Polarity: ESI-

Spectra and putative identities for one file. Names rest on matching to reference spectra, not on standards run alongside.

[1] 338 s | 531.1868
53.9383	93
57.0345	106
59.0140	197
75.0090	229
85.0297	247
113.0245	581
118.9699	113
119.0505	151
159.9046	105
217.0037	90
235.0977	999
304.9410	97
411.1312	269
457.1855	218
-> The ion is C27H31O11-.
Peaks: 457.1855 C25H29O8- (loss of C2H2O3); 411.1312 C19H23O10-; 235.0977 C13H15O4-; 119.0505 C8H7O-; 113.0245 C5H5O3-; 85.0297 C4H5O2-; 75.0090 C2H3O3-; 59.0140 C2H3O2-; 57.0345 C3H5O-

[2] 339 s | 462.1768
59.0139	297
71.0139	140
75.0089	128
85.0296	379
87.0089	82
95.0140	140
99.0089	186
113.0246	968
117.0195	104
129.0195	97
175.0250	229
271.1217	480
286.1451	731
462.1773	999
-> The ion is C23H28NO9-.
Peaks: 462.1773 precursor; 286.1451 C17H20NO3-; 271.1217 C16H17NO3-•; 175.0250 C6H7O6-; 129.0195 C5H5O4-; 117.0195 C4H5O4-; 113.0246 C5H5O3-; 99.0089 C4H3O3-; 95.0140 C5H3O2-; 87.0089 C3H3O3-; 85.0296 C4H5O2-; 75.0089 C2H3O3-; 71.0139 C3H3O2-; 59.0139 C2H3O2-

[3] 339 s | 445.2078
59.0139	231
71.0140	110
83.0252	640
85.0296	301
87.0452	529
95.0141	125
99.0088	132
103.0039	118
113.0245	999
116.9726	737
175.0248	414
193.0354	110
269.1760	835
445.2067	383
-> The ion is C21H33O10-.
Peaks: 445.2067 precursor; 269.1760 C15H25O4-; 193.0354 C6H9O7-; 175.0248 C6H7O6-; 113.0245 C5H5O3-; 103.0039 C3H3O4-; 99.0088 C4H3O3-; 95.0141 C5H3O2-; 87.0452 C4H7O2-; 85.0296 C4H5O2-; 71.0140 C3H3O2-; 59.0139 C2H3O2-

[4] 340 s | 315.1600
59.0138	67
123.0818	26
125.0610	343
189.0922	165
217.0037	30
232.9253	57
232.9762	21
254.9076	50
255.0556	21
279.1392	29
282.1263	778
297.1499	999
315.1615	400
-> The ion is C19H23O4-.
Peaks: 315.1615 precursor; 297.1499 C19H21O3- (loss of H2O); 282.1263 C18H18O3-•; 189.0922 C12H13O2-; 125.0610 C7H9O2-; 59.0138 C2H3O2-

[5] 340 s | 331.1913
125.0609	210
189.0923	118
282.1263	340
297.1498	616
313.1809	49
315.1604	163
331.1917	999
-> The ion is C20H27O4-.
Peaks: 331.1917 precursor; 315.1604 C19H23O4- (loss of CH4); 313.1809 C20H25O3- (loss of H2O); 297.1498 C19H21O3- (loss of CH6O); 189.0923 C12H13O2-; 125.0609 C7H9O2-

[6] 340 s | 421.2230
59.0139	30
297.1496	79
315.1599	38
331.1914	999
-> Neutral formula C21H30O5 ([M+CH3COO]-); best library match Hydrocortisone, SMILES CC12CCC(=O)C=C1CCC1C2C(O)CC2(C)C1CCC2(O)C(=O)CO. Regioisomers cannot be ruled out by MS2.
Peaks: 331.1914 C20H27O4- from *C(=O)C1(O)CCC2C3CCC4=CC(=O)CCC4(C)C3C(O)CC21C; 315.1599 C19H23O4-

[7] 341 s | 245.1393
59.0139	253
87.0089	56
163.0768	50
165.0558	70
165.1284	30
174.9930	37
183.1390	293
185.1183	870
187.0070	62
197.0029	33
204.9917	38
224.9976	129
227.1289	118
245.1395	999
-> The ion is C12H21O5-. Likely class: Hydroxy acids and derivatives.
Peaks: 245.1395 precursor; 227.1289 C12H19O4- (loss of H2O); 185.1183 C10H17O3- (loss of C2H4O2); 183.1390 C11H19O2- (loss of CH2O3); 165.0558 C9H9O3- (loss of C3H12O2); 163.0768 C10H11O2- (loss of C2H10O3); 87.0089 C3H3O3-; 59.0139 C2H3O2-

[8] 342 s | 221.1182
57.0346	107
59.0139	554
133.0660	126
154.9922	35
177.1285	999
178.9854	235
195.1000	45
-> C13H17O3-; most likely C13H18O3 as [M-H]-. No structure assigned.
Peaks: 177.1285 C12H17O- (loss of CO2); 133.0660 C9H9O- (loss of C4H8O2); 59.0139 C2H3O2-; 57.0346 C3H5O-

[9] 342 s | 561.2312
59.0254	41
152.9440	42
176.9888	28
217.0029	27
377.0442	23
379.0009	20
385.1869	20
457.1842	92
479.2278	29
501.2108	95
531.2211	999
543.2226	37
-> C27H38NaO11-; most likely C27H40O11 as [M+Na-2H]-. No structure assigned. Another ion of the same compound would help confirm this.
Peaks: 531.2211 C26H36NaO10- (loss of CH2O); 501.2108 C25H34NaO9- (loss of C2H4O2); 457.1842 C23H30NaO8-

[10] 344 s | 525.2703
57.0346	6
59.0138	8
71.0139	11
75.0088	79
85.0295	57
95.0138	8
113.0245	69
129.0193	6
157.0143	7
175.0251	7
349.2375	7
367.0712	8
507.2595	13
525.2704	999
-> Tentative composition C27H41O10-.
Peaks: 525.2704 precursor; 507.2595 C27H39O9- (loss of H2O); 349.2375 C21H33O4-; 175.0251 C6H7O6-; 157.0143 C6H5O5-; 129.0193 C5H5O4-; 113.0245 C5H5O3-; 95.0138 C5H3O2-; 85.0295 C4H5O2-; 75.0088 C2H3O3-; 71.0139 C3H3O2-; 59.0138 C2H3O2-; 57.0346 C3H5O-

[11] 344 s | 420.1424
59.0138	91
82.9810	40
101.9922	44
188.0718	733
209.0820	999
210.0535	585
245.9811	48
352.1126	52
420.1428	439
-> Level 4: C22H22F3NO4 | [M-H]-.
Peaks: 420.1428 precursor; 210.0535 C11H7F3N-; 209.0820 C11H13O4-; 188.0718 C11H10NO2-; 59.0138 C2H3O2-

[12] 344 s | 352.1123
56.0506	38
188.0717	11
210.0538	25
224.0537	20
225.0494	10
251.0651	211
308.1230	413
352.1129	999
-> The ion is C19H18N3O2S-.
Peaks: 352.1129 precursor; 308.1230 C18H18N3S- (loss of CO2); 251.0651 C15H11N2S-; 224.0537 C14H10NS-; 56.0506 C3H6N-

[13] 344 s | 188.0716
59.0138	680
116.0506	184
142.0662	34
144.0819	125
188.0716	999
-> The ion is C11H10NO2-.
Peaks: 188.0716 precursor; 144.0819 C10H10N- (loss of CO2); 142.0662 C10H8N- (loss of CH2O2); 116.0506 C8H6N- (loss of C3H4O2); 59.0138 C2H3O2-

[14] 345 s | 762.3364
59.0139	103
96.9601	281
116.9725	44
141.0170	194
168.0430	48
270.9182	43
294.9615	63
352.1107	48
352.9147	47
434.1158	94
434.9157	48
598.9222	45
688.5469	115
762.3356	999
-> Not annotated.

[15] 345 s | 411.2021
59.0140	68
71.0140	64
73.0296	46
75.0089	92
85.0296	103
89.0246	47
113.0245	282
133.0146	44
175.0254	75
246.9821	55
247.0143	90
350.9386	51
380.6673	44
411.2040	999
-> C21H31O8-; most likely C21H32O8 as [M-H]-. No structure assigned.
Peaks: 411.2040 precursor; 175.0254 C6H7O6-; 133.0146 C4H5O5-; 113.0245 C5H5O3-; 89.0246 C3H5O3-; 85.0296 C4H5O2-; 75.0089 C2H3O3-; 73.0296 C3H5O2-; 71.0140 C3H3O2-; 59.0140 C2H3O2-

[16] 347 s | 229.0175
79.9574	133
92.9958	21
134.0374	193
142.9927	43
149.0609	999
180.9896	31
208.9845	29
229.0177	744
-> C9H9O5S-; most likely C9H10O5S as [M-H]-. No structure assigned.
Peaks: 229.0177 precursor; 149.0609 C9H9O2- (loss of SO3); 134.0374 C8H6O2-•
Possible structures for C9H10O5S [M-H]- (probability): 4-vinylguaiacol sulfate, C=Cc1ccc(OS(=O)(=O)O)c(OC)c1 (49%); other (51%)

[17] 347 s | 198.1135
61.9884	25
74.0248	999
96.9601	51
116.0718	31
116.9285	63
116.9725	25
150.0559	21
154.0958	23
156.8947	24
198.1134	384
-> C10H16NO3-; most likely C10H17NO3 as [M-H]-. No structure assigned.
Peaks: 198.1134 precursor; 74.0248 C2H4NO2-

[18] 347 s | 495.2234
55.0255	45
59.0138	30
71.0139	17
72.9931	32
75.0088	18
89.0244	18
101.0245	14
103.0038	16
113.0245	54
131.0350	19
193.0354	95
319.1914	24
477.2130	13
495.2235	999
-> C25H35O10-; most likely C25H36O10 as [M-H]-. No structure assigned.
Peaks: 495.2235 precursor; 477.2130 C25H33O9- (loss of H2O); 319.1914 C19H27O4-; 193.0354 C6H9O7-; 131.0350 C5H7O4-; 113.0245 C5H5O3-; 103.0038 C3H3O4-; 101.0245 C4H5O3-; 89.0244 C3H5O3-; 75.0088 C2H3O3-; 72.9931 C2HO3-; 71.0139 C3H3O2-; 59.0138 C2H3O2-

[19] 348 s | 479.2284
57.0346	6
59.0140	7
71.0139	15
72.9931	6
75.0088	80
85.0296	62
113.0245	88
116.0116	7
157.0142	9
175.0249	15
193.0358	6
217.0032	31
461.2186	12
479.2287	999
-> C25H35O9-; most likely C25H36O9 as [M-H]-. No structure assigned.
Peaks: 479.2287 precursor; 461.2186 C25H33O8- (loss of H2O); 193.0358 C6H9O7-; 175.0249 C6H7O6-; 157.0142 C6H5O5-; 113.0245 C5H5O3-; 85.0296 C4H5O2-; 75.0088 C2H3O3-; 72.9931 C2HO3-; 71.0139 C3H3O2-; 59.0140 C2H3O2-; 57.0346 C3H5O-
Possible structures for C25H36O9 [M-H]- (probability): 11-Oxo-androsterone glucuronide, CC12CC(=O)C3C(CCC4CC(OC5OC(C(=O)O)C(O)C(O)C5O)CCC43C)C1CCC2=O (10%); other (90%)

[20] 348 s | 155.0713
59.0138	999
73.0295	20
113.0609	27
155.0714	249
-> C8H11O3-; most likely C8H12O3 as [M-H]-. No structure assigned.
Peaks: 155.0714 precursor; 59.0138 C2H3O2- (loss of C6H8O)
Possible structures for C8H12O3 [M-H]- (probability): CC(=O)OCC=CCCC=O (in silico) (7%); 2-(1-hydroxycyclohex-2-en-1-yl)acetic acid, O=C(O)CC1(O)C=CCCC1 (4%); [(s)-3-oxocyclohexyl]acetic acid, O=C(O)CC1CCCC(=O)C1 (4%); other (85%)

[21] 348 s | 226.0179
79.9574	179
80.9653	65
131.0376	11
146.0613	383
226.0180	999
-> C9H8NO4S-; most likely C9H9NO4S as [M-H]-. No structure assigned.
Peaks: 226.0180 precursor; 146.0613 C9H8NO- (loss of SO3); 80.9653 HO3S-
Possible structures for C9H9NO4S [M-H]- (probability): (3-methyl-1H-indol-5-yl) hydrogen sulfate, Cc1c[nH]c2ccc(OS(=O)(=O)O)cc12 (8%); Cn1cc(OS(=O)(=O)O)c2ccccc21 (in silico) (3%); other (89%)

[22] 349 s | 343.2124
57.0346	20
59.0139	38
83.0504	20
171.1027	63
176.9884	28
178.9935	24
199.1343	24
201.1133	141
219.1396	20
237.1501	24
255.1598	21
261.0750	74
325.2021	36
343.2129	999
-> The ion is C18H31O6-.
Peaks: 343.2129 precursor; 325.2021 C18H29O5- (loss of H2O); 255.1598 C14H23O4- (loss of C4H8O2); 237.1501 C14H21O3-; 201.1133 C10H17O4-; 199.1343 C11H19O3-; 171.1027 C9H15O3-; 83.0504 C5H7O-; 59.0139 C2H3O2-; 57.0346 C3H5O-

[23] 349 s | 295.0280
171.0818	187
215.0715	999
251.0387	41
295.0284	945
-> C13H11O6S-; most likely C13H12O6S as [M-H]-. No structure assigned.
Peaks: 295.0284 precursor; 251.0387 C12H11O4S- (loss of CO2); 215.0715 C13H11O3- (loss of SO3); 171.0818 C12H11O-
Possible structures for C13H12O6S [M-H]- (probability): Desmethylnaproxen-6-O-sulfate, CC(C(=O)O)c1ccc2cc(OS(=O)(=O)O)ccc2c1 (47%); other (53%)

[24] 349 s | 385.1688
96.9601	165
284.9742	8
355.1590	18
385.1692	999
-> C19H29O6S-; most likely C19H30O6S as [M-H]-. No structure assigned.
Peaks: 385.1692 precursor; 355.1590 C18H27O5S- (loss of CH2O); 96.9601 HO4S-
Possible structures for C19H30O6S [M-H]- (probability): CC12CCC(OS(=O)(=O)O)CC1=CCC1C2CCC2(C)C(O)C(O)CC12 (10%); CC12CCC3C(CCC4C(O)C(OS(=O)(=O)O)CCC43C)C1CCC2=O (8%); 11-beta-Hydroxyandrosterone-3-sulfate, CC12CC(O)C3C(CCC4CC(OS(=O)(=O)O)CCC43C)C1CCC2=O (8%); CC12CCC(O)CC1=CC(O)C1C2CCC2(C)C(OS(=O)(=O)O)CCC12 (3%); other (71%)

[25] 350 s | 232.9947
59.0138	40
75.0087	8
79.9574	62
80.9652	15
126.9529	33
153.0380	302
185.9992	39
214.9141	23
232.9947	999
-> C8H9O4S2-; most likely C8H10O4S2 as [M-H]-. No structure assigned.
Peaks: 232.9947 precursor; 185.9992 C7H6O4S-•; 153.0380 C8H9OS- (loss of SO3); 126.9529 CH3O3S2-; 80.9652 HO3S-; 59.0138 C2H3O2-
Possible structures for C8H10O4S2 [M-H]- (probability): O=S(=O)(O)Oc1ccc(CCS)cc1 (in silico) (5%); CSCc1ccc(OS(=O)(=O)O)cc1 (in silico) (3%); CSCc1ccccc1OS(=O)(=O)O (in silico) (3%); other (89%)

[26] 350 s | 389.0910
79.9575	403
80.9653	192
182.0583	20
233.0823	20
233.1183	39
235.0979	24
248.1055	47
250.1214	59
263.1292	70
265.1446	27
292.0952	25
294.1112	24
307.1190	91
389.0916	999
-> The ion is C16H21O9S-.
Peaks: 389.0916 precursor; 307.1190 C16H19O6- (loss of H2O3S); 265.1446 C15H21O4-; 263.1292 C15H19O4-; 250.1214 C14H18O4-•; 248.1055 C14H16O4-•; 235.0979 C13H15O4-; 233.1183 C14H17O3-; 233.0823 C13H13O4-; 80.9653 HO3S-

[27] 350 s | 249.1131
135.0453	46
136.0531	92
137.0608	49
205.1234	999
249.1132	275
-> The ion is C14H17O4-.
Peaks: 249.1132 precursor; 205.1234 C13H17O2- (loss of CO2); 137.0608 C8H9O2-; 135.0453 C8H7O2-

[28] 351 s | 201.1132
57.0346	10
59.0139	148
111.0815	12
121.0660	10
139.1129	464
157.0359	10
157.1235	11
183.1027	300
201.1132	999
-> Sebacic acid, C10H18O4, [M-H]-, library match (level 2). SMILES O=C(O)CCCCCCCCC(=O)O Lipid shorthand: FA 10:1;O2.
Peaks: 201.1132 precursor; 183.1027 C10H15O3- (loss of H2O); 157.1235 C9H17O2- (loss of CO2); 139.1129 C9H15O- (loss of CH2O3); 111.0815 C7H11O- (loss of C3H6O3); 57.0346 C3H5O-

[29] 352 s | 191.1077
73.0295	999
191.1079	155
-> C12H15O2-; most likely C12H16O2 as [M-H]-. No structure assigned.
Peaks: 191.1079 precursor; 73.0295 C3H5O2-

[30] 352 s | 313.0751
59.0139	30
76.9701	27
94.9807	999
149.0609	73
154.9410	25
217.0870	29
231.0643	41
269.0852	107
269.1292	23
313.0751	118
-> Tentative composition C14H17O6S-.
Peaks: 313.0751 precursor; 269.0852 C13H17O4S- (loss of CO2); 149.0609 C9H9O2-; 94.9807 CH3O3S-

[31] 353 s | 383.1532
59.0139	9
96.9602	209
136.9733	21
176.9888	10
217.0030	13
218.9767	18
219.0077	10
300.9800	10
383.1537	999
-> C19H27O6S-; most likely C19H28O6S as [M-H]-. No structure assigned.
Peaks: 383.1537 precursor; 96.9602 HO4S-; 59.0139 C2H3O2-
Possible structures for C19H28O6S [M-H]- (probability): 3beta-sulfooxy-16alpha-hydroxy-androst-5-en-17-one, CC12CCC3C(CC=C4CC(OS(=O)(=O)O)CCC43C)C1CC(O)C2=O (6%); 3b,16a-Dihydroxyandrostenone sulfate, CC12CCC3C(CCC4CC(=O)C=C(O)C43C)C1CC(OS(=O)(=O)O)C2 (3%); 19-hydroxy-17-oxoandrost-5-en-3-yl sulfuric acid, CC12CCC3C(CC=C4CC(OS(=O)(=O)O)CCC43CO)C1CCC2=O (3%); other (88%)

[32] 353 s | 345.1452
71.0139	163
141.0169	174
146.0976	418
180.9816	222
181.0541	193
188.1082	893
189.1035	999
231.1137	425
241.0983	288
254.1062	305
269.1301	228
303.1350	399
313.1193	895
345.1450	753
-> Formula only (level 4): ion C18H21N2O5-; adduct uncertain.
Peaks: 345.1450 precursor; 313.1193 C17H17N2O4- (loss of CH4O); 303.1350 C16H19N2O4- (loss of C2H2O); 269.1301 C16H17N2O2- (loss of C2H4O3); 254.1062 C15H14N2O2-•; 241.0983 C14H13N2O2-; 231.1137 C13H15N2O2-; 189.1035 C11H13N2O-; 188.1082 C12H14NO-; 181.0541 C12H7NO-•; 146.0976 C10H12N-; 71.0139 C3H3O2-

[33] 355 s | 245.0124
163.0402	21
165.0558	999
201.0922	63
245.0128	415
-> C9H9O6S-; most likely C9H10O6S as [M-H]-. No structure assigned.
Peaks: 245.0128 precursor; 165.0558 C9H9O3- (loss of SO3)
Possible structures for C9H10O6S [M-H]- (probability): Paeonol sulfate, COc1ccc(C(C)=O)c(OS(=O)(=O)O)c1 (12%); other (88%)
